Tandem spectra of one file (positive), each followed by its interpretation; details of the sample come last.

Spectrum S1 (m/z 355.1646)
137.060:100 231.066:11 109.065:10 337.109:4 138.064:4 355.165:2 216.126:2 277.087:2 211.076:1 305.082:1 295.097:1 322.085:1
No annotation. RT = 676 s

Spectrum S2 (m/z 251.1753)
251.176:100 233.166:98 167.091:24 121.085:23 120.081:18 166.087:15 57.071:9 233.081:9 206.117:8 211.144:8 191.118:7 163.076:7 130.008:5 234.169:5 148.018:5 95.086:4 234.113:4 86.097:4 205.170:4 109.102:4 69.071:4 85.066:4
Assigned ions: 233.166 C14H21N2O+, 120.081 C8H10N+. Composition C14H23N2O2+; not identified further. Estimated probability 0.98. RT = 676 s

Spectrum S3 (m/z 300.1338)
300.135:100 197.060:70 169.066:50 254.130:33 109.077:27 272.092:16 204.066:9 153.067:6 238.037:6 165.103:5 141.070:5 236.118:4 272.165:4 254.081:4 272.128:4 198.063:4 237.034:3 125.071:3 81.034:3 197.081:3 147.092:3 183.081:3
Assigned ions: 254.130 C15H16N3O+, 197.060 C13H9O2+, 169.066 C12H9O+. Formula only (level 4): C16H17N3O3, [M+H]+. RT = 677 s

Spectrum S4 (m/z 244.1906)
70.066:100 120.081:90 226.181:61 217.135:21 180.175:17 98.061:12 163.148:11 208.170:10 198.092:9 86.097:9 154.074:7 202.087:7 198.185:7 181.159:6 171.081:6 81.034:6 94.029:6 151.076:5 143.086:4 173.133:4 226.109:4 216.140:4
C13H26NO3+; most likely C13H25NO3 as [M+H]+. No structure assigned. Estimated probability 0.92. RT = 678 s

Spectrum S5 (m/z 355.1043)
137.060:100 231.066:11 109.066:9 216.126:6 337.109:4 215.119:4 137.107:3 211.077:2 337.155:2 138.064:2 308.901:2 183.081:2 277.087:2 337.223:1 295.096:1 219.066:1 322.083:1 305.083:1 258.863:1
No annotation. RT = 679 s

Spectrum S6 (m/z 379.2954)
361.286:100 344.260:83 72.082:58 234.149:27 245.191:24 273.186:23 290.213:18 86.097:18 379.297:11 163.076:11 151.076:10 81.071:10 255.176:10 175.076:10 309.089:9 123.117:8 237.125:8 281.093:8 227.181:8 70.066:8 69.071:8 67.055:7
C22H39N2O3+; most likely C22H38N2O3 as [M+H]+. No structure assigned. Estimated probability 0.87. RT = 682 s

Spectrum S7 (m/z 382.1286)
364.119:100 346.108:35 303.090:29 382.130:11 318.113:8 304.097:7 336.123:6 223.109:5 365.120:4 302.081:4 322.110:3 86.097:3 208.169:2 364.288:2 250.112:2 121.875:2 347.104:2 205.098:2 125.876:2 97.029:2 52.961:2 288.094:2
Composition C21H20NO6+; not identified further. Estimated probability 0.97. RT = 682 s

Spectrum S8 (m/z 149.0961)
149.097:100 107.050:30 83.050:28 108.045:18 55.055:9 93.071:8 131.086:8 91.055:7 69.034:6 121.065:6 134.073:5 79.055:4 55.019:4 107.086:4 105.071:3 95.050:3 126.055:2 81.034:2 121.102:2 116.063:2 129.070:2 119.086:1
Fragment formulas: 107.050 C7H7O+, 83.050 C5H7O+. Composition C10H13O+; not identified further. Estimated probability 1.00. RT = 683 s

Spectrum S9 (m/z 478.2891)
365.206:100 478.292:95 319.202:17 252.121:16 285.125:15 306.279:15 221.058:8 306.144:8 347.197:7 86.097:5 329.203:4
Main product ions: 365.206 C17H30N2NaO5+, 319.202 C16H28N2NaO3+. C23H41N3NaO6+; most likely C23H41N3O6 as [M+Na]+. No structure assigned. Estimated probability 0.95. RT = 683 s

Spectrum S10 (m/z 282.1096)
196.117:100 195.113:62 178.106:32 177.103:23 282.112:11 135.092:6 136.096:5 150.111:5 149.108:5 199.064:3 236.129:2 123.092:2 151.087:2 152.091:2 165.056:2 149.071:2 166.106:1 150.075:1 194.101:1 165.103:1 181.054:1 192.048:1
Unknown. RT = 684 s

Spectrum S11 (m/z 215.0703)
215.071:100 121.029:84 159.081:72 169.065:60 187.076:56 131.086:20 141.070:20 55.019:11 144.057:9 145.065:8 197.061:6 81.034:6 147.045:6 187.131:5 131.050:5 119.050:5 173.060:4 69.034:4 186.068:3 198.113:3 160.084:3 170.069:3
Main product ions: 187.076 C12H11O2+, 169.065 C12H9O+, 159.081 C11H11O+, 121.029 C7H5O2+. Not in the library, but it fragments like Plumbagin (CC1=CC(=O)c2c(O)cccc2C1=O) offset by +26.0157 = +C2H2. 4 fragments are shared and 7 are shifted. Formula C13H10O3, [M+H]+. The formula is firmer than the structure. RT = 686 s

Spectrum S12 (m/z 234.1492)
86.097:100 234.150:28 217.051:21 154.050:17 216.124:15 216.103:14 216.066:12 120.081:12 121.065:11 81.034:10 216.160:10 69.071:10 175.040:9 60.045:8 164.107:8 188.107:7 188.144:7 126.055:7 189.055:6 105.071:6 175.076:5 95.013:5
Fragments: 120.081 C8H10N+, 86.097 C5H12N+. Composition C14H20NO2+; not identified further. Estimated probability 0.99. RT = 686 s

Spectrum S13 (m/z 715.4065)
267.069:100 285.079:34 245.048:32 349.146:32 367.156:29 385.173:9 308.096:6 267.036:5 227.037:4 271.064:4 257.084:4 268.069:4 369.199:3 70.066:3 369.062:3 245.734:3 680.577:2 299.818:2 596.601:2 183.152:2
Not annotated. RT = 688 s

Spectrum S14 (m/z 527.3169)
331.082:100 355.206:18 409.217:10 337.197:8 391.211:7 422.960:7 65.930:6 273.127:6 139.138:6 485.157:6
Not annotated. RT = 688 s

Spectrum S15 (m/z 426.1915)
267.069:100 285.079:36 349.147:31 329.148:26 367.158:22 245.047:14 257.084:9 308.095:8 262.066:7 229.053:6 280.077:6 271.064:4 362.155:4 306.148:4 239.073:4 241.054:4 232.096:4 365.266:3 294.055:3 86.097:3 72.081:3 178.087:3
No annotation. RT = 689 s

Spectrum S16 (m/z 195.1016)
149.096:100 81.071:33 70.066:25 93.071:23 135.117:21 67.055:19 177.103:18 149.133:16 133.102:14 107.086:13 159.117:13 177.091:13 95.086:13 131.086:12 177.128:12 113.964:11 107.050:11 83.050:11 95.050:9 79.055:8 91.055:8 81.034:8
Level 4: C11H14O3 | [M+H]+. RT = 691 s

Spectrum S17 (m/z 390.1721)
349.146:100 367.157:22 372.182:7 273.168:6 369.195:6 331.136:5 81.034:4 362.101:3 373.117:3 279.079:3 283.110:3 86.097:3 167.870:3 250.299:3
Not annotated. RT = 694 s

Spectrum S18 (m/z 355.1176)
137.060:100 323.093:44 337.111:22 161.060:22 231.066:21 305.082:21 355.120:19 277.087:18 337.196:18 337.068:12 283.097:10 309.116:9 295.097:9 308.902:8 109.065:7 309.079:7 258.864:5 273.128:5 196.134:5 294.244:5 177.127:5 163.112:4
Main product ions: 323.093 C19H15O5+, 137.060 C8H9O2+. Composition C20H19O6+; not identified further. Estimated probability 1.00. RT = 694 s

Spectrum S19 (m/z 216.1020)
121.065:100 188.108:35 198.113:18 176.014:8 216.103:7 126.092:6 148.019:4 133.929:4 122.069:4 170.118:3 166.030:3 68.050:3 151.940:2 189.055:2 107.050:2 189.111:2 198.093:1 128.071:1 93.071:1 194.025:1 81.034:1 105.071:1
Fragments: 188.108 C12H14NO+, 121.065 C8H9O+. C13H14NO2+; most likely C13H13NO2 as [M+H]+. No structure assigned. Estimated probability 0.94. RT = 699 s.
Chance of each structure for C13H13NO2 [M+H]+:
- O=Cc1cccn1CCc1ccc(O)cc1 (in silico) (0.21)
- none of these (0.79)

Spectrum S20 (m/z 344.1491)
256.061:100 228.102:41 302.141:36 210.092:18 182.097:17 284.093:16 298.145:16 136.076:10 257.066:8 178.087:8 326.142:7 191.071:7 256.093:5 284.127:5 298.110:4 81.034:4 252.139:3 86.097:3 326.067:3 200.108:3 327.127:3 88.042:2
C19H22NO5+; most likely C19H21NO5 as [M+H]+. No structure assigned. Estimated probability 0.73. RT = 699 s

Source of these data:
Source given for the study: cereal vinegar sediment (food)
Instrument: Q Exactive HF-X
This injection: material: cereal vinegar sediment; method: positive mode, HSS T3, Q Exactive HF-X; extract: 80% methanol
Title: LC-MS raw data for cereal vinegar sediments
Tags: cereal vinegar sediment, LC-MS
